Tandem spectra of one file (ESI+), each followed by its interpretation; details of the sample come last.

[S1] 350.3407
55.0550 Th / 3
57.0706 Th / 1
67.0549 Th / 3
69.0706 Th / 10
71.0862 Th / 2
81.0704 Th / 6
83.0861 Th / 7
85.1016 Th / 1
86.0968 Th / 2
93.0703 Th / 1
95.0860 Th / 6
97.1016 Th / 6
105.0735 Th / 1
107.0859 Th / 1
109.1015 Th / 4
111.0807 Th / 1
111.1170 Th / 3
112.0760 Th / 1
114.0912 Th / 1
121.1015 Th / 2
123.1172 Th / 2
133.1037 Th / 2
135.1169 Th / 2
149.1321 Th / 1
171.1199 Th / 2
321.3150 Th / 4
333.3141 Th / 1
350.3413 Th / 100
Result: The ion is C23H44NO+. Confidence 1.00. Elutes at 4.6 min.
Assigned peaks: 55.0550 = C4H7+ | 57.0706 = C4H9+ | 67.0549 = C5H7+ | 69.0706 = C5H9+ | 71.0862 = C5H11+ | 81.0704 = C6H9+ | 83.0861 = C6H11+ | 85.1016 = C6H13+ | 86.0968 = C5H12N+ | 93.0703 = C7H9+ | 95.0860 = C7H11+ | 97.1016 = C7H13+ | 107.0859 = C8H11+ | 109.1015 = C8H13+ | 111.0807 = C7H11O+ | 111.1170 = C8H15+ | 112.0760 = C6H10NO+ | 114.0912 = C6H12NO+ | 121.1015 = C9H13+ | 123.1172 = C9H15+ | 135.1169 = C10H15+ | 149.1321 = C11H17+ | 321.3150 = C22H41O+ loss of CH3N | 333.3141 = C23H41O+ loss of NH3 | 350.3413 = C23H44NO+ precursor

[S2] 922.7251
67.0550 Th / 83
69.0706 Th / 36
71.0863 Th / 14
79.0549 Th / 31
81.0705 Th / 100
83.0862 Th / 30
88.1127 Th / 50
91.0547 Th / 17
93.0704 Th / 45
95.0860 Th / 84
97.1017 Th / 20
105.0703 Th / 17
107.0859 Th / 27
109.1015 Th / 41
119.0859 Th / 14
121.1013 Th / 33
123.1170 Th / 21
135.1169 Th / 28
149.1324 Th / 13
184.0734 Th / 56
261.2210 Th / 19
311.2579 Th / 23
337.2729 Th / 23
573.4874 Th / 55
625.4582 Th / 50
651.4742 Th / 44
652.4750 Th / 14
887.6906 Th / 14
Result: Level 3: PC 46:4 | C54H100NO8P | [M+H]+. Elutes at 11.5 min.
Assigned peaks: 67.0550 = C5H7+ | 69.0706 = C5H9+ | 71.0863 = C5H11+ | 79.0549 = C6H7+ | 81.0705 = C6H9+ | 83.0862 = C6H11+ | 88.1127 = C5H14N+ | 91.0547 = C7H7+ | 93.0704 = C7H9+ | 95.0860 = C7H11+ | 97.1017 = C7H13+ | 105.0703 = C8H9+ | 107.0859 = C8H11+ | 109.1015 = C8H13+ | 119.0859 = C9H11+ | 121.1013 = C9H13+ | 123.1170 = C9H15+ | 135.1169 = C10H15+ | 149.1324 = C11H17+ | 261.2210 = C18H29O+ | 311.2579 = C19H35O3+ | 337.2729 = C21H37O3+ | 573.4874 = C37H65O4+ | 625.4582 = C36H66O6P+ | 651.4742 = C38H68O6P+ | 887.6906 = C54H96O7P+ loss of H2O + NH3

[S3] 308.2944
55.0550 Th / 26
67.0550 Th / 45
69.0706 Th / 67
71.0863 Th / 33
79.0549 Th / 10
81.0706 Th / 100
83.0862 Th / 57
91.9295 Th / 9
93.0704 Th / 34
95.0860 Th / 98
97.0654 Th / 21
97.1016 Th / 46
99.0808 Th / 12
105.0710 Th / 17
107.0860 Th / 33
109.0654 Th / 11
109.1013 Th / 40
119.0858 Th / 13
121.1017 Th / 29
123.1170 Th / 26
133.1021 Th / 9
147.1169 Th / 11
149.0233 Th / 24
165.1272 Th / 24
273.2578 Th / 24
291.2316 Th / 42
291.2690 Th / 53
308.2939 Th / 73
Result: The ion is C20H38NO+. Confidence 0.99. Elutes at 2.4 min.
Assigned peaks: 55.0550 = C4H7+ | 67.0550 = C5H7+ | 69.0706 = C5H9+ | 71.0863 = C5H11+ | 79.0549 = C6H7+ | 81.0706 = C6H9+ | 83.0862 = C6H11+ | 93.0704 = C7H9+ | 95.0860 = C7H11+ | 97.0654 = C6H9O+ | 97.1016 = C7H13+ | 99.0808 = C6H11O+ | 105.0710 = C8H9+ | 107.0860 = C8H11+ | 109.0654 = C7H9O+ loss of C13H29N | 109.1013 = C8H13+ loss of C12H25NO | 119.0858 = C9H11+ loss of C11H27NO | 121.1017 = C9H13+ loss of C11H25NO | 123.1170 = C9H15+ loss of C11H23NO | 133.1021 = C10H13+ loss of C10H25NO | 147.1169 = C11H15+ loss of C9H23NO | 165.1272 = C11H17O+ loss of C9H21N | 273.2578 = C20H33+ loss of H2O + NH3 | 291.2690 = C20H35O+ loss of NH3 | 308.2939 = C20H38NO+ precursor

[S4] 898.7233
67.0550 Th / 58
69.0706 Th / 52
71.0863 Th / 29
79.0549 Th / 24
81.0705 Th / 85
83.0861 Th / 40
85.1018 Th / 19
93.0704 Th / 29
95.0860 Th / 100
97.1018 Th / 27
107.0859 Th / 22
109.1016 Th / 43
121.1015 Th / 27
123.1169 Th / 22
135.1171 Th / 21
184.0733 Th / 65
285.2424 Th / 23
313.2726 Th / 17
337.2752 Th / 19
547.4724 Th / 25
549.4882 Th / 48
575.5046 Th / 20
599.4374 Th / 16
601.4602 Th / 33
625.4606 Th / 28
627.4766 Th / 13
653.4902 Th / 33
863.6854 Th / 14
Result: Lipid: PC 44:2 (C52H100NO8P, [M+H]+). Elutes at 11.7 min.
Assigned peaks: 67.0550 = C5H7+ | 69.0706 = C5H9+ | 71.0863 = C5H11+ | 79.0549 = C6H7+ | 81.0705 = C6H9+ | 83.0861 = C6H11+ | 85.1018 = C6H13+ | 93.0704 = C7H9+ | 95.0860 = C7H11+ | 97.1018 = C7H13+ | 107.0859 = C8H11+ | 109.1016 = C8H13+ | 121.1015 = C9H13+ | 123.1169 = C9H15+ | 135.1171 = C10H15+ | 285.2424 = C17H33O3+ | 337.2752 = C21H37O3+ | 547.4724 = C35H63O4+ | 549.4882 = C35H65O4+ | 575.5046 = C37H67O4+ | 601.4602 = C34H66O6P+ | 625.4606 = C36H66O6P+ | 627.4766 = C36H68O6P+ | 653.4902 = C38H70O6P+

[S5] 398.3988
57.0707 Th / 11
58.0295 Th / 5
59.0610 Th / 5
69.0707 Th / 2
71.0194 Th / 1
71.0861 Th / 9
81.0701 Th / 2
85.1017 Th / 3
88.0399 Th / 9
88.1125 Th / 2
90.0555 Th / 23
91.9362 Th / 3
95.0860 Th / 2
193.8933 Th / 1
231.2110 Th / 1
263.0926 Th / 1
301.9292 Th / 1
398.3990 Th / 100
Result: Likely formula C25H51NO2 ([M+H]+, ion C25H52NO2+). Confidence 0.92. Elutes at 9.9 min.
Assigned peaks: 57.0707 = C4H9+ | 58.0295 = C2H4NO+ | 69.0707 = C5H9+ | 71.0861 = C5H11+ | 81.0701 = C6H9+ | 85.1017 = C6H13+ | 88.0399 = C3H6NO2+ | 88.1125 = C5H14N+ | 90.0555 = C3H8NO2+ | 95.0860 = C7H11+ | 398.3990 = C25H52NO2+ precursor

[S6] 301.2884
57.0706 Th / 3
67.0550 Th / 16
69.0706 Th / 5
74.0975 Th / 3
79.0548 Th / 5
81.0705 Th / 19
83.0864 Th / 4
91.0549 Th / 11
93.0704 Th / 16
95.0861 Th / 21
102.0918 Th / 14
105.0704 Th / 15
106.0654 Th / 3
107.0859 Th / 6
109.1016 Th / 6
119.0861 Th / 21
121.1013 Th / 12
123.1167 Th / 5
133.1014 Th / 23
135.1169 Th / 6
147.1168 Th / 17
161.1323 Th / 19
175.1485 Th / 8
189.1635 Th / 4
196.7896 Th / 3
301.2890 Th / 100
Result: The ion is C22H37+. Confidence 0.97. Elutes at 3.3 min.
Assigned peaks: 57.0706 = C4H9+ | 67.0550 = C5H7+ | 69.0706 = C5H9+ | 79.0548 = C6H7+ | 81.0705 = C6H9+ | 83.0864 = C6H11+ | 91.0549 = C7H7+ | 93.0704 = C7H9+ | 95.0861 = C7H11+ | 105.0704 = C8H9+ loss of C14H28 | 107.0859 = C8H11+ loss of C14H26 | 109.1016 = C8H13+ loss of C14H24 | 119.0861 = C9H11+ loss of C13H26 | 121.1013 = C9H13+ loss of C13H24 | 123.1167 = C9H15+ loss of C13H22 | 133.1014 = C10H13+ loss of C12H24 | 135.1169 = C10H15+ loss of C12H22 | 147.1168 = C11H15+ loss of C11H22 | 161.1323 = C12H17+ loss of C10H20 | 175.1485 = C13H19+ loss of C9H18 | 189.1635 = C14H21+ loss of C8H16 | 301.2890 = C22H37+ precursor

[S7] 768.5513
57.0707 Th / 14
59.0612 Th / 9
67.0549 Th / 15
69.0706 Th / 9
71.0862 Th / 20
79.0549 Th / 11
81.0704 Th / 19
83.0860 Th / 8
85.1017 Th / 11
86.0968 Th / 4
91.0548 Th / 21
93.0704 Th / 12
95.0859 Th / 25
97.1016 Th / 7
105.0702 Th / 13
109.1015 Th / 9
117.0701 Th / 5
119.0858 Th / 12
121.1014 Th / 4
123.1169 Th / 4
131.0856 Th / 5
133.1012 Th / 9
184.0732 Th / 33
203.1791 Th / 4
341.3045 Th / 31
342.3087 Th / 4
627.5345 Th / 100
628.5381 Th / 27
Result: The ion is C43H79NO8P+. Likely class: Glycerophospholipids. Confidence 0.99. Elutes at 9.4 min.
Assigned peaks: 57.0707 = C4H9+ | 67.0549 = C5H7+ | 69.0706 = C5H9+ | 71.0862 = C5H11+ | 79.0549 = C6H7+ | 81.0704 = C6H9+ | 83.0860 = C6H11+ | 85.1017 = C6H13+ | 86.0968 = C5H12N+ | 91.0548 = C7H7+ | 93.0704 = C7H9+ | 95.0859 = C7H11+ | 97.1016 = C7H13+ | 105.0702 = C8H9+ | 109.1015 = C8H13+ | 117.0701 = C9H9+ | 119.0858 = C9H11+ | 121.1014 = C9H13+ | 123.1169 = C9H15+ | 131.0856 = C10H11+ | 133.1012 = C10H13+ | 203.1791 = C15H23+ | 341.3045 = C21H41O3+ | 627.5345 = C41H71O4+ loss of C2H8NO4P

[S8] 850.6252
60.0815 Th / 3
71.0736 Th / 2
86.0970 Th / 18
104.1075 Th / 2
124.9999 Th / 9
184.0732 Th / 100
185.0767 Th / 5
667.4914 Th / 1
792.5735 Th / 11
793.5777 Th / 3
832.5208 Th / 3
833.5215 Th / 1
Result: Likely formula C49H88NO8P ([M+H]+, ion C49H89NO8P+). Likely class: Glycerophospholipids. Confidence 0.97. Elutes at 3.5 min.
Assigned peaks: 86.0970 = C5H12N+ | 124.9999 = C2H6O4P+ | 792.5735 = C46H81O8P+•

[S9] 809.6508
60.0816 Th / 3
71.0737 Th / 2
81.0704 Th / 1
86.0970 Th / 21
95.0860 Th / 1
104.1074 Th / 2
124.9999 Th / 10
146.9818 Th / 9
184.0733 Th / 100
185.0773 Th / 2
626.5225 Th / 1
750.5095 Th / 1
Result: Lipid SM 42:4;O2 (C47H89N2O6P, [M+H]+); chains and positions are not fixed. This ion alone may not settle the call. Confidence 0.90. Elutes at 9.2 min.
Assigned peaks: 86.0970 = C5H12N+ | 124.9999 = C2H6O4P+

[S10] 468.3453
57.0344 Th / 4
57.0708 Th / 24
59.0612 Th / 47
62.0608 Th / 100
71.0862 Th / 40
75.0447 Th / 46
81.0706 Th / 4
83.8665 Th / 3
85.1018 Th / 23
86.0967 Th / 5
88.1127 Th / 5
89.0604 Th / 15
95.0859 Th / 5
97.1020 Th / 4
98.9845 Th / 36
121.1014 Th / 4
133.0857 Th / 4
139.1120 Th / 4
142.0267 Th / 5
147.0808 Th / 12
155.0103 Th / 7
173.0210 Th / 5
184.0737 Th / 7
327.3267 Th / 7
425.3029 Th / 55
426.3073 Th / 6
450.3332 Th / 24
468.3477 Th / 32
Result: The ion is C23H51NO6P+. Likely class: Glycerophospholipids. Confidence 1.00. Elutes at 2.8 min.
Assigned peaks: 57.0344 = C3H5O+ | 57.0708 = C4H9+ | 62.0608 = C2H8NO+ | 71.0862 = C5H11+ | 75.0447 = C3H7O2+ | 85.1018 = C6H13+ | 86.0967 = C5H12N+ | 88.1127 = C5H14N+ | 95.0859 = C7H11+ | 97.1020 = C7H13+ | 98.9845 = H4O4P+ | 121.1014 = C9H13+ | 139.1120 = C9H15O+ | 142.0267 = C2H9NO4P+ | 147.0808 = C10H11O+ | 155.0103 = C3H8O5P+ | 173.0210 = C3H10O6P+ | 327.3267 = C21H43O2+ loss of C2H8NO4P | 425.3029 = C21H46O6P+ loss of C2H5N | 450.3332 = C23H49NO5P+ loss of H2O | 468.3477 = C23H51NO6P+ precursor

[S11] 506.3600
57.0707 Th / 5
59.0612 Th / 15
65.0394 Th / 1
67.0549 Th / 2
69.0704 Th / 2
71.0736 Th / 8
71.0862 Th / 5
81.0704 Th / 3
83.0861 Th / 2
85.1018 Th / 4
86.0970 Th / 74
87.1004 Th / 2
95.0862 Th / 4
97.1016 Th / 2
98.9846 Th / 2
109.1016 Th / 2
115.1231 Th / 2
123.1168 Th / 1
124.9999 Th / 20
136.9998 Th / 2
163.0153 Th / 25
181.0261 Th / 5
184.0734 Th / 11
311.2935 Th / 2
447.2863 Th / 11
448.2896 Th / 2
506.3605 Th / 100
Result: The ion is C26H53NO6P+. Likely class: Glycerophospholipids. Confidence 1.00. Elutes at 2.0 min.
Assigned peaks: 57.0707 = C4H9+ | 71.0862 = C5H11+ | 85.1018 = C6H13+ | 86.0970 = C5H12N+ | 95.0862 = C7H11+ | 124.9999 = C2H6O4P+ | 163.0153 = C5H8O4P+ | 181.0261 = C5H10O5P+ | 447.2863 = C23H44O6P+ loss of C3H9N | 506.3605 = C26H53NO6P+ precursor

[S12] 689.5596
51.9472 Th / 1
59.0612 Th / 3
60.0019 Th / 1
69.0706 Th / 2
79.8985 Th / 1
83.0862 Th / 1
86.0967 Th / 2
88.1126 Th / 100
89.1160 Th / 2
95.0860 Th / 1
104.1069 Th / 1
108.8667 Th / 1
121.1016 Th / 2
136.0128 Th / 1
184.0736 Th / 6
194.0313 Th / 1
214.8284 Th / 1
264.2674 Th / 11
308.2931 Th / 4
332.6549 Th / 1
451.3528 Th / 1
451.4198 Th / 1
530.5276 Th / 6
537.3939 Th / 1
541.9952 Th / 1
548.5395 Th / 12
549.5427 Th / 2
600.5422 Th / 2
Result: The ion is C38H78N2O6P+. Likely class: Organic phosphoric acids and derivatives. Confidence 0.97. Elutes at 9.0 min.
Assigned peaks: 88.1126 = C5H14N+ | 548.5395 = C36H70NO2+ loss of C2H8NO4P

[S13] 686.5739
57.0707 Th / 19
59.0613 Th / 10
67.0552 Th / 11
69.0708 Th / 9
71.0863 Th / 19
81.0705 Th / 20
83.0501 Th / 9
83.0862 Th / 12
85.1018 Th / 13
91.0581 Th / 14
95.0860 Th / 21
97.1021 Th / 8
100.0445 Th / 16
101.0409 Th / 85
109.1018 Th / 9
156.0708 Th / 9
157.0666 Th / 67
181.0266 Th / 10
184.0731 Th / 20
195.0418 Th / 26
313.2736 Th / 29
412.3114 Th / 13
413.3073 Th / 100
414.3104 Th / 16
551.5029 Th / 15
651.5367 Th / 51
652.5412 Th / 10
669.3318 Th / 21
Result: Head-group and chain ions give diacylglycerol: DG 16:0_24:6, C43H72O5, [M+NH4]+. Elutes at 2.5 min.
Assigned peaks: 57.0707 = C4H9+ | 67.0552 = C5H7+ | 69.0708 = C5H9+ | 71.0863 = C5H11+ | 81.0705 = C6H9+ | 83.0501 = C5H7O+ | 83.0862 = C6H11+ | 85.1018 = C6H13+ | 95.0860 = C7H11+ | 97.1021 = C7H13+ | 109.1018 = C8H13+ | 313.2736 = C19H37O3+ | 413.3073 = C27H41O3+ | 551.5029 = C35H67O4+ loss of C8H9NO | 651.5367 = C43H71O4+ loss of H2O + NH3

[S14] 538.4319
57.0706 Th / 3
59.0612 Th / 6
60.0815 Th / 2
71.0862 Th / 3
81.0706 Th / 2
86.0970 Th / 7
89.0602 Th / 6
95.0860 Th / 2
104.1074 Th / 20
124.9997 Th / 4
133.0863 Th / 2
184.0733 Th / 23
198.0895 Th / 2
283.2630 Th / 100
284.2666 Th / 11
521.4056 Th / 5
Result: The ion is C28H60NO8+. Confidence 0.92. Elutes at 2.6 min.
Assigned peaks: 283.2630 = C18H35O2+ | 521.4056 = C28H57O8+ loss of NH3

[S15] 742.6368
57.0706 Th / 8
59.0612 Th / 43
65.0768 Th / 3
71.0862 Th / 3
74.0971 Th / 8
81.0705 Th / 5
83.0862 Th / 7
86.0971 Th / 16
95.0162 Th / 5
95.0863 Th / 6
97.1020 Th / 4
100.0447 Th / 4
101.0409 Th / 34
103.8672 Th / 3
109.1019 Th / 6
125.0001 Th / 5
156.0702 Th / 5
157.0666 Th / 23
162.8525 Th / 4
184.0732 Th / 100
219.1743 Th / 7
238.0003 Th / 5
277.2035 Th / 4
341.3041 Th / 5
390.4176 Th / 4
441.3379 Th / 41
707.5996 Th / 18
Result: Formula only (level 4): ion C47H84NO5+; adduct uncertain. Elutes at 3.6 min.
Assigned peaks: 57.0706 = C4H9+ | 74.0971 = C4H12N+ | 81.0705 = C6H9+ | 83.0862 = C6H11+ | 86.0971 = C5H12N+ | 95.0863 = C7H11+ | 97.1020 = C7H13+ | 109.1019 = C8H13+ | 219.1743 = C15H23O+ | 277.2035 = C14H29O5+ | 341.3041 = C21H41O3+ | 441.3379 = C29H45O3+ | 707.5996 = C47H79O4+ loss of H2O + NH3

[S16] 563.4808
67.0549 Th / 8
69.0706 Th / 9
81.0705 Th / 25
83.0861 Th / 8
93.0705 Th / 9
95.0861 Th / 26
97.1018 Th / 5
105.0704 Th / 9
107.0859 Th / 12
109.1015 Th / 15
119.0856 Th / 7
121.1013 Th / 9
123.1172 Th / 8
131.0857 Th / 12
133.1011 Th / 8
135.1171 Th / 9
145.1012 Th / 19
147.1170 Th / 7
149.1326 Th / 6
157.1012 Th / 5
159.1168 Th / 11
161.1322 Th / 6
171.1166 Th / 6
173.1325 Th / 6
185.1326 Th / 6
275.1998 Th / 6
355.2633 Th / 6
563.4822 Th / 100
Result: Level 4: C39H63O2+. Elutes at 11.8 min.
Assigned peaks: 67.0549 = C5H7+ | 69.0706 = C5H9+ | 81.0705 = C6H9+ | 83.0861 = C6H11+ | 93.0705 = C7H9+ | 95.0861 = C7H11+ | 97.1018 = C7H13+ | 105.0704 = C8H9+ | 107.0859 = C8H11+ | 109.1015 = C8H13+ | 119.0856 = C9H11+ | 121.1013 = C9H13+ | 123.1172 = C9H15+ | 131.0857 = C10H11+ | 133.1011 = C10H13+ | 135.1171 = C10H15+ | 145.1012 = C11H13+ | 147.1170 = C11H15+ | 149.1326 = C11H17+ | 157.1012 = C12H13+ | 159.1168 = C12H15+ | 161.1322 = C12H17+ | 171.1166 = C13H15+ | 173.1325 = C13H17+ | 185.1326 = C14H17+ | 275.1998 = C18H27O2+ | 355.2633 = C24H35O2+ | 563.4822 = C39H63O2+ precursor

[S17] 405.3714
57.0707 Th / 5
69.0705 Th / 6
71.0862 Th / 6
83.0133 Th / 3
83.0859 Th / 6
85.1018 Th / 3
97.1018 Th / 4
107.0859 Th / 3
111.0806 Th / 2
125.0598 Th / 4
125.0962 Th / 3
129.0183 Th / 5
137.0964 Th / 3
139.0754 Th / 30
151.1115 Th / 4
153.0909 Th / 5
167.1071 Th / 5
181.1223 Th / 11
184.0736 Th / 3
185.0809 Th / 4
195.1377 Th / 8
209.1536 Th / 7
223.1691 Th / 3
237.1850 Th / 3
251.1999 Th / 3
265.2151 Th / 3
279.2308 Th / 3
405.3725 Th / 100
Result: The ion is best explained as C27H49O2+. Elutes at 6.3 min.
Assigned peaks: 57.0707 = C4H9+ | 69.0705 = C5H9+ | 71.0862 = C5H11+ | 83.0133 = C4H3O2+ | 83.0859 = C6H11+ | 85.1018 = C6H13+ | 97.1018 = C7H13+ | 107.0859 = C8H11+ | 111.0806 = C7H11O+ | 125.0598 = C7H9O2+ | 125.0962 = C8H13O+ | 137.0964 = C9H13O+ | 139.0754 = C8H11O2+ | 151.1115 = C10H15O+ | 153.0909 = C9H13O2+ | 167.1071 = C10H15O2+ | 181.1223 = C11H17O2+ | 195.1377 = C12H19O2+ | 209.1536 = C13H21O2+ loss of C14H28 | 223.1691 = C14H23O2+ loss of C13H26 | 237.1850 = C15H25O2+ loss of C12H24 | 251.1999 = C16H27O2+ loss of C11H22 | 405.3725 = C27H49O2+ precursor

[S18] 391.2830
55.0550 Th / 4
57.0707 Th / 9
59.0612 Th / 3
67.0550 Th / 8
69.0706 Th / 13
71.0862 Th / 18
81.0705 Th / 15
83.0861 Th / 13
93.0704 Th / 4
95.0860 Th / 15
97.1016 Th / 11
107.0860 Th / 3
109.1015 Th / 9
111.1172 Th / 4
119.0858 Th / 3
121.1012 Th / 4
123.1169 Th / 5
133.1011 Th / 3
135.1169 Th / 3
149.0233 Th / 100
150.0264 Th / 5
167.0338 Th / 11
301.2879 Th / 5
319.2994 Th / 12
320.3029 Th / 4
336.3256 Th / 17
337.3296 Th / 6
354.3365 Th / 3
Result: Likely formula C24H38O4 ([M+H]+, ion C24H39O4+). Confidence 1.00. Elutes at 1.9 min.
Assigned peaks: 57.0707 = C4H9+ | 67.0550 = C5H7+ | 69.0706 = C5H9+ | 71.0862 = C5H11+ | 81.0705 = C6H9+ | 83.0861 = C6H11+ | 95.0860 = C7H11+ | 97.1016 = C7H13+ | 109.1015 = C8H13+ | 111.1172 = C8H15+ | 121.1012 = C9H13+ | 123.1169 = C9H15+ | 149.0233 = C8H5O3+ | 167.0338 = C8H7O4+ | 319.2994 = C22H39O+ loss of C2O3
Structure candidates for C24H38O4 [M+H]+, most likely first: 0.07 bis(2-ethylhexyl) benzene-1,3-dicarboxylate, CCCCC(CC)COC(=O)c1cccc(C(=O)OCC(CC)CCCC)c1 | 0.06 Bis(2-ethylhexyl) terephthalate, CCCCC(CC)COC(=O)c1ccc(C(=O)OCC(CC)CCCC)cc1 | 0.05 CCCCCCC(C)OC(=O)c1ccccc1C(=O)OC(C)CCCCCC | 0.05 Dioctyl Phthalate, CCCCCCCCOC(=O)c1ccccc1C(=O)OCCCCCCCC | 0.77 not listed

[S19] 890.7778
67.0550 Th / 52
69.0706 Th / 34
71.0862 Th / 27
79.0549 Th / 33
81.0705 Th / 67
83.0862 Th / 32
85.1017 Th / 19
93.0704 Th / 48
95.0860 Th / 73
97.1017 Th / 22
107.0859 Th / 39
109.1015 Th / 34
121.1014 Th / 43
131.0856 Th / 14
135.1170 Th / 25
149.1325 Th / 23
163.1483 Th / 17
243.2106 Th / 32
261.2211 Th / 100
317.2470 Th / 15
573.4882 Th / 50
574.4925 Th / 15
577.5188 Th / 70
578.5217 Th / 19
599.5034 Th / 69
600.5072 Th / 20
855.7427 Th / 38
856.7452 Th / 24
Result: The ion is C55H104NO7+. Likely class: Glycerolipids. Confidence 0.93. Elutes at 12.0 min.
Assigned peaks: 67.0550 = C5H7+ | 69.0706 = C5H9+ | 71.0862 = C5H11+ | 79.0549 = C6H7+ | 81.0705 = C6H9+ | 83.0862 = C6H11+ | 85.1017 = C6H13+ | 93.0704 = C7H9+ | 95.0860 = C7H11+ | 97.1017 = C7H13+ | 107.0859 = C8H11+ | 109.1015 = C8H13+ | 121.1014 = C9H13+ | 131.0856 = C10H11+ | 135.1170 = C10H15+ | 149.1325 = C11H17+ | 163.1483 = C12H19+ | 243.2106 = C18H27+ | 261.2211 = C18H29O+ | 317.2470 = C21H33O2+ | 573.4882 = C37H65O4+ | 577.5188 = C37H69O4+ | 855.7427 = C55H99O6+ loss of H2O + NH3 | 856.7452 = C54H98NO6+ loss of CH6O

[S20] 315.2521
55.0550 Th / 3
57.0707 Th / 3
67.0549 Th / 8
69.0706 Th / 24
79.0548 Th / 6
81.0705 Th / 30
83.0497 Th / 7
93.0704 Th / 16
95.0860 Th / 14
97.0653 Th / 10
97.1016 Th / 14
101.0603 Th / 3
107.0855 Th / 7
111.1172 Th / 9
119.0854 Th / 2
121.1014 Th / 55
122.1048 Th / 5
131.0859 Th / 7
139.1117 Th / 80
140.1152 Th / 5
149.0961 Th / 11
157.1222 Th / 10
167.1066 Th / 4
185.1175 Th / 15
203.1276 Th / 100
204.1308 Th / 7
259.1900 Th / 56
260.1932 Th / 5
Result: Putatively Dibutyl sebacate (C18H34O4, [M+H]+): CCCCOC(=O)CCCCCCCCC(=O)OCCCC. (Lipids and lipid-like molecules / Fatty Acyls). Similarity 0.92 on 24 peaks. Elutes at 1.9 min.
Assigned peaks: 55.0550 = C4H7+ | 57.0707 = C4H9+ (*CCCC) | 67.0549 = C5H7+ | 69.0706 = C5H9+ | 79.0548 = C6H7+ | 81.0705 = C6H9+ | 83.0497 = C5H7O+ | 93.0704 = C7H9+ | 95.0860 = C7H11+ | 97.0653 = C6H9O+ | 97.1016 = C7H13+ | 107.0855 = C8H11+ | 111.1172 = C8H15+ | 119.0854 = C9H11+ loss of C9H24O4 | 121.1014 = C9H13+ loss of C9H22O4 | 131.0859 = C10H11+ loss of C8H24O4 | 139.1117 = C9H15O+ loss of C9H20O3 | 149.0961 = C10H13O+ loss of C8H22O3 | 157.1222 = C9H17O2+ (*CCCCC(=O)OCCCC) | 167.1066 = C10H15O2+ loss of C8H20O2 | 185.1175 = C10H17O3+ loss of C8H18O | 203.1276 = C10H19O4+ loss of C8H16 | 259.1900 = C14H27O4+ (*OC(=O)CCCCCCCCC(=O)OCCCC)

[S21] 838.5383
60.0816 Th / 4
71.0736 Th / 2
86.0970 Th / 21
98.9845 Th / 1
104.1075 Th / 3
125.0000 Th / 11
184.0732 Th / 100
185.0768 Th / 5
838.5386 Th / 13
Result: Precursor ion composition C49H77NO8P+; no structure assigned. Elutes at 4.0 min.
Assigned peaks: 60.0816 = C3H10N+ | 86.0970 = C5H12N+ | 125.0000 = C2H6O4P+ | 838.5386 = C49H77NO8P+ precursor

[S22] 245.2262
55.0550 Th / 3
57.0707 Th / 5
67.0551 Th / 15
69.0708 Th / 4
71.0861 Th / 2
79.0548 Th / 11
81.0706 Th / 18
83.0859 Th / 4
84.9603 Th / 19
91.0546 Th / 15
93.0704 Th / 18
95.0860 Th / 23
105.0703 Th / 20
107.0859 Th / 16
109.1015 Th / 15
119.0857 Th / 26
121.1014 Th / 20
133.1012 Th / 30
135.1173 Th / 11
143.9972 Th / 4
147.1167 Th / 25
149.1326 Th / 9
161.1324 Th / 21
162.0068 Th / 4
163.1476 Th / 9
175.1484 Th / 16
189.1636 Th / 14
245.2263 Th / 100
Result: The ion is C18H29+. Confidence 1.00. Elutes at 2.4 min.
Assigned peaks: 55.0550 = C4H7+ loss of C14H22 | 57.0707 = C4H9+ loss of C14H20 | 67.0551 = C5H7+ loss of C13H22 | 69.0708 = C5H9+ loss of C13H20 | 71.0861 = C5H11+ loss of C13H18 | 79.0548 = C6H7+ loss of C12H22 | 81.0706 = C6H9+ loss of C12H20 | 83.0859 = C6H11+ loss of C12H18 | 91.0546 = C7H7+ loss of C11H22 | 93.0704 = C7H9+ loss of C11H20 | 95.0860 = C7H11+ loss of C11H18 | 105.0703 = C8H9+ loss of C10H20 | 107.0859 = C8H11+ loss of C10H18 | 109.1015 = C8H13+ loss of C10H16 | 119.0857 = C9H11+ loss of C9H18 | 121.1014 = C9H13+ loss of C9H16 | 133.1012 = C10H13+ loss of C8H16 | 135.1173 = C10H15+ loss of C8H14 | 147.1167 = C11H15+ loss of C7H14 | 149.1326 = C11H17+ loss of C7H12 | 161.1324 = C12H17+ loss of C6H12 | 163.1476 = C12H19+ loss of C6H10 | 175.1484 = C13H19+ loss of C5H10 | 189.1636 = C14H21+ loss of C4H8 | 245.2263 = C18H29+ precursor

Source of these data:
Sample origin: Homo sapiens
Extract: chloroform/methanol (2:1)
Material: plasma
Data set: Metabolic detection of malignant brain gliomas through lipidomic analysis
Keywords: Malignant brain gliomas, Lipidomics
